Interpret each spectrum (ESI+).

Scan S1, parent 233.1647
  134.0968:2 (C9H12N+ (C5H9NO lost))
  140.0932:2
  148.0848:2
  148.1118:17 (C10H14N+ (C4H7NO lost))
  162.1272:8 (C11H16N+ (C3H5NO lost))
  174.1274:20 (C12H16N+ (C2H5NO lost))
  176.1433:3 (C12H18N+ (C2H3NO lost))
  188.1435:3 (C13H18N+ (CH3NO lost))
  190.1590:8 (C13H20N+ (HNCO lost))
  233.1646:100 (C14H21N2O+ precursor)
Result: C14H21N2O+; most likely C14H20N2O as [M+H]+. No structure assigned. Confidence 0.79. Observed at 538 s.

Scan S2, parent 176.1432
  50.0131:2
  119.9094:2
  134.0964:17 (C9H12N+ (C3H6 lost))
  176.1431:100 (C12H18N+ precursor)
Result: The ion is C12H18N+. Confidence 0.99. Observed at 6 s.

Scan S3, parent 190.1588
  108.0556:1
  134.0962:3 (C9H12N+ (C4H8 lost))
  146.0965:2 (C10H12N+ (C3H8 lost))
  148.0867:2
  148.1119:14 (C10H14N+ (C3H6 lost))
  149.0229:2
  149.0822:2
  160.1119:2 (C11H14N+ (C2H6 lost))
  174.1276:2 (C12H16N+ (CH4 lost))
  190.1588:100 (C13H20N+ precursor)
Result: The ion is C13H20N+. Confidence 1.00. Observed at 547 s.

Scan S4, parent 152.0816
  68.0497:10 (C4H6N+ (C3H4N2O lost))
  83.0604:16 (C4H7N2+ (C3H3NO lost))
  88.0042:6
  109.0760:13 (C6H9N2+ (HNCO lost))
  110.0712:100 (C5H8N3+ (C2H2O lost))
  111.0552:13 (C5H7N2O+ (C2H3N lost))
  123.0913:7
  124.0867:22 (C6H10N3+ (CO lost))
  135.0552:15 (C7H7N2O+ (NH3 lost))
  152.0813:77 (C7H10N3O+ precursor)
Result: The ion is C7H10N3O+. Confidence 1.00. Observed at 704 s.

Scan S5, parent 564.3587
  66.0303:3
  87.0439:6 (C4H7O2+)
  89.0596:100 (C4H9O2+ (piece *CCOCCO))
  133.0857:52 (C6H13O3+ (piece *CCOCCOCCO))
  177.1122:15 (C8H17O4+ (piece *CCOCCOCCOCCO))
  479.2514:3
Result: [M+NH4]+ of C24H50O13: dodecaethylene glycol, OCCOCCOCCOCCOCCOCCOCCOCCOCCOCCOCCOCCO. Class: Organooxygen compounds. Confidence 0.97. Observed at 179 s.
Structure candidates for C24H50O13 [M+NH4]+, most likely first: 0.97 dodecaethylene glycol, OCCOCCOCCOCCOCCOCCOCCOCCOCCOCCOCCOCCO | 0.03 none of these

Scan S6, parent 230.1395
  107.0601:2 (C6H7N2+)
  141.1657:1
  147.0910:1 (C9H11N2+ (C3H5N3 lost))
  148.0866:28 (C8H10N3+ (C4H6N2 lost))
  149.0914:1
  172.0871:5 (C10H10N3+ (C2H6N2 lost))
  188.1185:4 (C11H14N3+ (CH2N2 lost))
  189.1140:9 (C10H13N4+ (C2H3N lost))
  213.1149:1
  230.1404:100 (C12H16N5+ precursor)
Result: The ion is C12H16N5+. Confidence 1.00. Observed at 704 s.

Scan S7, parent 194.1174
  58.0655:24 (C3H8N+)
  85.9643:1
  135.0438:65 (C8H7O2+ (C3H9N lost))
  136.0470:2
  172.0142:1
  194.1173:100 (C11H16NO2+ precursor)
Result: C11H16NO2+; most likely C11H15NO2 as [M+H]+. No structure assigned. Confidence 0.90. Observed at 18 s.
Structure candidates for C11H15NO2 [M+H]+, most likely first: 0.15 1,3-Benzodioxolylbutanamine, CCC(N)Cc1ccc2c(c1)OCO2 | 0.06 3-[[ethyl(methyl)amino]methyl]benzoic acid, CCN(C)Cc1cccc(C(=O)O)c1 | 0.79 none of these

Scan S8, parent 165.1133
  66.0341:5 (C4H4N+ (C4H9N3 lost))
  83.0604:73 (C4H7N2+ (C4H6N2 lost))
  107.0602:5 (C6H7N2+ (C2H6N2 lost))
  123.0915:8 (C7H11N2+ (CH2N2 lost))
  124.0867:29 (C6H10N3+ (C2H3N lost))
  125.0819:13 (C5H9N4+ (C3H4 lost))
  147.0914:7
  148.0866:64 (C8H10N3+ (NH3 lost))
  149.0819:4 (C7H9N4+ (CH4 lost))
  165.1133:100 (C8H13N4+ precursor)
Result: The ion is C8H13N4+. Confidence 1.00. Observed at 708 s.

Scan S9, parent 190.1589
  107.0602:1
  134.0963:1 (C9H12N+ (C4H8 lost))
  148.0871:3
  148.1121:13 (C10H14N+ (C3H6 lost))
  149.0231:8
  149.0713:1
  149.0820:1
  149.1072:1
  173.0826:1
  190.1588:100 (C13H20N+ precursor)
Result: The ion is C13H20N+. Confidence 1.00. Observed at 506 s.

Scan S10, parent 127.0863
  57.9352:14
  58.0655:11 (C3H8N+ (C3H3NO lost))
  59.0607:87 (C2H7N2+ (C4H4O lost))
  68.0497:18 (C4H6N+ (C2H5NO lost))
  69.0337:30 (C4H5O+ (C2H6N2 lost))
  85.0760:49 (C4H9N2+ (C2H2O lost))
  86.0601:16 (C4H8NO+ (C2H3N lost))
  86.0964:13
  116.9717:16
  127.0866:100 (C6H11N2O+ precursor)
Result: C6H11N2O+; most likely C6H10N2O as [M+H]+. No structure assigned. Confidence 0.91. Observed at 709 s.
Structure candidates for C6H10N2O [M+H]+, most likely first: 0.45 2,4-dimethyl-4,5-dihydro-1H-pyrimidin-6-one, CC1=NC(C)CC(=O)N1 | 0.06 2-methyl-1,4,5,6-tetrahydro-1,3-diazepin-7-one, CC1=NCCCC(=O)N1 | 0.49 none of these

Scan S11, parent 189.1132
  107.0602:6 (C6H7N2+ (C4H6N2 lost))
  108.0552:4 (C5H6N3+ (C5H7N lost))
  147.0910:5 (C9H11N2+ (CH2N2 lost))
  148.0866:19 (C8H10N3+ (C2H3N lost))
  149.0703:4
  149.0817:6 (C7H9N4+ (C3H4 lost))
  162.1020:3 (C9H12N3+ (HCN lost))
  172.0866:31 (C10H10N3+ (NH3 lost))
  173.0812:6 (C9H9N4+ (CH4 lost))
  189.1128:100 (C10H13N4+ precursor)
Result: The ion is C10H13N4+. Confidence 1.00. Observed at 708 s.

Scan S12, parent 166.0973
  82.0652:11 (C5H8N+ (C3H4N2O lost))
  84.0444:8 (C4H6NO+ (C4H6N2 lost))
  108.0441:9 (C6H6NO+ (C2H6N2 lost))
  124.0867:45 (C6H10N3+ (C2H2O lost))
  125.0712:12 (C6H9N2O+ (C2H3N lost))
  125.0812:10
  126.0659:11 (C5H8N3O+ (C3H4 lost))
  142.9665:8
  149.0708:54 (C8H9N2O+ (NH3 lost))
  166.0972:100 (C8H12N3O+ precursor)
Result: The ion is C8H12N3O+. Confidence 0.99. Observed at 703 s.

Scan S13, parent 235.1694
  57.0703:25 (C4H9+)
  86.8892:2
  179.1063:30 (C11H15O2+ (C4H8 lost))
  235.1681:100 (C15H23O2+ precursor)
Result: C15H23O2+; most likely C15H22O2 as [M+H]+. No structure assigned. Confidence 0.92. Observed at 376 s.
Structure candidates for C15H22O2 [M+H]+, most likely first: 0.32 3,5-Ditert-butyl-4-hydroxybenzaldehyde, CC(C)(C)c1cc(C=O)cc(C(C)(C)C)c1O | 0.09 3,5-Di-tert-butylsalicylaldehyde, CC(C)(C)c1cc(C=O)c(O)c(C(C)(C)C)c1 | 0.59 none of these

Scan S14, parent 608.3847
  57.0590:4
  60.9139:5
  84.0240:5
  87.0442:12 (C4H7O2+)
  89.0596:100 (C4H9O2+ (piece *CCOCCO))
  133.0856:75 (C6H13O3+ (piece *CCOCCOCCO))
  177.1122:11 (C8H17O4+ (piece *CCOCCOCCOCCO))
Result: [M+NH4]+ of C26H54O14: HO-PEG13-OH, OCCOCCOCCOCCOCCOCCOCCOCCOCCOCCOCCOCCOCCO. Class: Organooxygen compounds. Confidence 0.97. Observed at 184 s.
Structure candidates for C26H54O14 [M+NH4]+, most likely first: 0.97 HO-PEG13-OH, OCCOCCOCCOCCOCCOCCOCCOCCOCCOCCOCCOCCOCCO | 0.03 none of these

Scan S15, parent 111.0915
  69.0449:2 (C3H5N2+ (C3H6 lost))
  70.0653:19 (C4H8N+ (C2H3N lost))
  83.0603:1 (C4H7N2+ (C2H4 lost))
  93.0446:1
  94.0649:1 (C6H8N+ (NH3 lost))
  111.0914:100 (C6H11N2+ precursor)
Result: The ion is C6H11N2+. Confidence 1.00. Observed at 708 s.

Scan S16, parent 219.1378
  148.1125:6
  163.0750:24 (C10H11O2+ (C4H8 lost))
  177.0917:7 (C11H13O2+ (C3H6 lost))
  205.1215:9 (C13H17O2+ (CH2 lost))
  219.1366:100 (C14H19O2+ precursor)
Result: The ion is C14H19O2+. Confidence 0.99. Observed at 298 s.

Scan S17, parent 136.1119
  54.0342:3 (C3H4N+ (C6H10 lost))
  68.0497:1 (C4H6N+ (C5H8 lost))
  94.0650:9 (C6H8N+ (C3H6 lost))
  95.0602:3
  95.0682:1
  109.0759:4
  110.0599:3
  119.0601:1
  121.0883:6 (C8H11N+•)
  136.1118:100 (C9H14N+ precursor)
Result: The ion is C9H14N+. Confidence 1.00. Observed at 705 s.

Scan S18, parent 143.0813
  59.0607:4
  60.0448:5 (C2H6NO+ (C4H5NO lost))
  69.0702:2
  83.0856:2
  84.0443:8 (C4H6NO+ (C2H5NO lost))
  101.0708:100 (C4H9N2O+ (C2H2O lost))
  102.0745:2
  118.9672:3
  120.9645:9
  143.0812:5 (C6H11N2O2+ precursor)
Result: C6H11N2O2+; most likely C6H10N2O2 as [M+H]+. No structure assigned. Confidence 0.94. Observed at 707 s.
Structure candidates for C6H10N2O2 [M+H]+, most likely first: 0.22 N-[(Z)-2-acetamidoethenyl]acetamide, CC(=O)NC=CNC(C)=O | 0.09 CC(=O)N=C(C)NC(C)=O (in silico) | 0.69 none of these

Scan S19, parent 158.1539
  57.0338:1
  57.0703:10 (C4H9+)
  75.9449:1
  76.9330:1
  90.9765:1
  102.0913:41 (C5H12NO+ (C4H8 lost))
  116.1068:1
  117.9592:7
  134.9720:1
  158.1538:100 (C9H20NO+ precursor)
Result: C9H20NO+; most likely C9H19NO as [M+H]+. No structure assigned. Confidence 0.97. Observed at 274 s.

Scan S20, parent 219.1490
  116.0317:4
  134.0963:7 (C9H12N+ (C4H7NO lost))
  148.1121:19 (C10H14N+ (C3H5NO lost))
  150.9435:5
  160.1126:10 (C11H14N+ (C2H5NO lost))
  174.1277:8 (C12H16N+ (CH3NO lost))
  176.1429:7 (C12H18N+ (HNCO lost))
  178.8988:5
  193.1244:5
  219.1494:100 (C13H19N2O+ precursor)
Result: The ion is C13H19N2O+. Confidence 1.00. Observed at 7 s.

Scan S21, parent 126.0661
  57.9351:7
  59.0608:4 (C2H7N2+ (C3HNO lost))
  84.0445:19 (C4H6NO+ (CH2N2 lost))
  84.0556:10 (C3H6N3+ (C2H2O lost))
  84.9456:3
  85.0397:3 (C3H5N2O+ (C2H3N lost))
  102.9561:4
  107.0602:1
  116.9717:7
  126.0661:100 (C5H8N3O+ precursor)
Result: C5H8N3O+; most likely C5H7N3O as [M+H]+. No structure assigned. Confidence 0.99. Observed at 557 s.
Structure candidates for C5H7N3O [M+H]+, most likely first: 0.48 2-amino-4-hydroxy-6-methylpyrimidine, Cc1cc(O)nc(N)n1 | 0.52 none of these

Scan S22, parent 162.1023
  94.0648:1 (C6H8N+ (C3H4N2 lost))
  119.0603:8 (C7H7N2+ (C2H5N lost))
  120.0805:4 (C8H10N+ (CH2N2 lost))
  121.0760:5 (C7H9N2+ (C2H3N lost))
  122.0712:8 (C6H8N3+ (C3H4 lost))
  122.0836:18 (C7H10N2+•)
  134.0708:2 (C7H8N3+ (C2H4 lost))
  135.0916:7 (C8H11N2+ (HCN lost))
  145.0755:3 (C9H9N2+ (NH3 lost))
  162.1021:100 (C9H12N3+ precursor)
Result: The ion is C9H12N3+. Confidence 1.00. Observed at 704 s.

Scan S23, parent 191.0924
  107.0602:3 (C6H7N2+ (C3H4N2O lost))
  108.0556:9 (C5H6N3+ (C4H5NO lost))
  109.0396:4 (C5H5N2O+ (C4H6N2 lost))
  148.0862:4 (C8H10N3+ (HNCO lost))
  148.1120:3
  149.0820:11 (C7H9N4+ (C2H2O lost))
  150.0656:7 (C7H8N3O+ (C2H3N lost))
  164.0812:3 (C8H10N3O+ (HCN lost))
  173.0820:4 (C9H9N4+ (H2O lost))
  191.0925:100 (C9H11N4O+ precursor)
Result: The ion is C9H11N4O+. Confidence 1.00. Observed at 702 s.

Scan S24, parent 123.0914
  72.9373:1
  82.0651:3 (C5H8N+ (C2H3N lost))
  83.0603:4 (C4H7N2+ (C3H4 lost))
  95.0601:1 (C5H7N2+ (C2H4 lost))
  107.0603:2 (C6H7N2+ (CH4 lost))
  107.0726:2 (C7H9N+•)
  123.0914:100 (C7H11N2+ precursor)
Result: The ion is C7H11N2+. Confidence 1.00. Observed at 707 s.

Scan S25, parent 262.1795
  57.0702:9 (C4H9+)
  58.0655:28 (C3H8N+)
  90.9764:3
  164.1063:1 (C10H14NO+ (C6H10O lost))
  179.1060:1 (C11H15O2+ (C5H9N lost))
  189.0907:6 (C12H13O2+ (C4H11N lost))
  203.0918:1
  204.1132:2
  245.1530:3 (C16H21O2+ (NH3 lost))
  262.1795:100 (C16H24NO2+ precursor)
Result: The ion is C16H24NO2+. Confidence 1.00. Observed at 710 s.

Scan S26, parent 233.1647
  71.0040:5
  92.0638:6
  148.1124:9 (C10H14N+ (C4H7NO lost))
  174.1280:23 (C12H16N+ (C2H5NO lost))
  175.1655:6
  190.1583:7 (C13H20N+ (HNCO lost))
  207.0039:6
  233.1644:100 (C14H21N2O+ precursor)
Result: The ion is C14H21N2O+. Confidence 0.99. Observed at 466 s.
Structure candidates for C14H20N2O [M+H]+, most likely first: 0.06 N-(1-benzylpiperidin-4-yl)acetamide, CC(=O)NC1CCN(Cc2ccccc2)CC1 | 0.04 N-[(4-phenylpiperidin-4-yl)methyl]acetamide, CC(=O)NCC1(c2ccccc2)CCNCC1 | 0.90 none of these

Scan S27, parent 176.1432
  134.0686:3
  134.0966:12 (C9H12N+ (C3H6 lost))
  135.0440:5
  176.1431:100 (C12H18N+ precursor)
Result: The ion is C12H18N+. Confidence 0.98. Observed at 216 s.

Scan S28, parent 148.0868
  62.9566:2
  66.0343:2 (C4H4N+ (C4H6N2 lost))
  80.0495:5 (C5H6N+ (C3H4N2 lost))
  107.0607:5 (C6H7N2+ (C2H3N lost))
  108.0445:4
  108.0558:5 (C5H6N3+ (C3H4 lost))
  121.0762:4 (C7H9N2+ (HCN lost))
  148.0863:100 (C8H10N3+ precursor)
Result: The ion is C8H10N3+. Possibly formed in the source. Confidence 1.00. Observed at 702 s.

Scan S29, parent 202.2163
  57.0703:5 (C4H9+)
  62.0604:3 (C2H8NO+)
  84.1125:3
  184.2057:4 (C12H26N+ (H2O lost))
  202.2162:100 (C12H28NO+ precursor)
Result: The ion is C12H28NO+. Confidence 0.99. Observed at 259 s.
Structure candidates for C12H27NO [M+H]+, most likely first: 0.20 2-(8-methylnonylamino)ethanol, CC(C)CCCCCCCNCCO | 0.80 none of these

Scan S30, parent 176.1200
  134.0961:2 (C9H12N+ (CH2N2 lost))
  135.0915:6 (C8H11N2+ (C2H3N lost))
  136.0867:7 (C7H10N3+ (C3H4 lost))
  136.0991:3 (C8H12N2+•)
  137.0942:2 (C7H11N3+•)
  148.0865:4 (C8H10N3+ (C2H4 lost))
  159.0912:2 (C10H11N2+ (NH3 lost))
  160.0872:2 (C9H10N3+ (CH4 lost))
  161.0940:2 (C9H11N3+•)
  176.1180:100 (C10H14N3+ precursor)
Result: The ion is C10H14N3+. Confidence 0.92. Observed at 709 s.

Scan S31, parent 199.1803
  55.0545:7 (C4H7+)
  74.0965:100 (C4H12N+)
  83.0857:7 (C6H11+)
  87.0881:5
  100.0758:44 (C5H10NO+ (C6H13N lost))
  199.1812:31 (C11H23N2O+ precursor)
Result: C11H23N2O+; most likely C11H22N2O as [M+H]+. No structure assigned. Class: Organic carbonic acids and derivatives. Confidence 0.96. Observed at 11 s.
Structure candidates for C11H22N2O [M+H]+, most likely first: 0.20 3-cyclohexyl-1,1-diethylurea, CCN(CC)C(=O)NC1CCCCC1 | 0.80 none of these

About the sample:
Acquired on: Q Exactive
Method: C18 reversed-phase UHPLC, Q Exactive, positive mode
Run type: blank
Dataset: SEED - Rat Cecum
MassIVE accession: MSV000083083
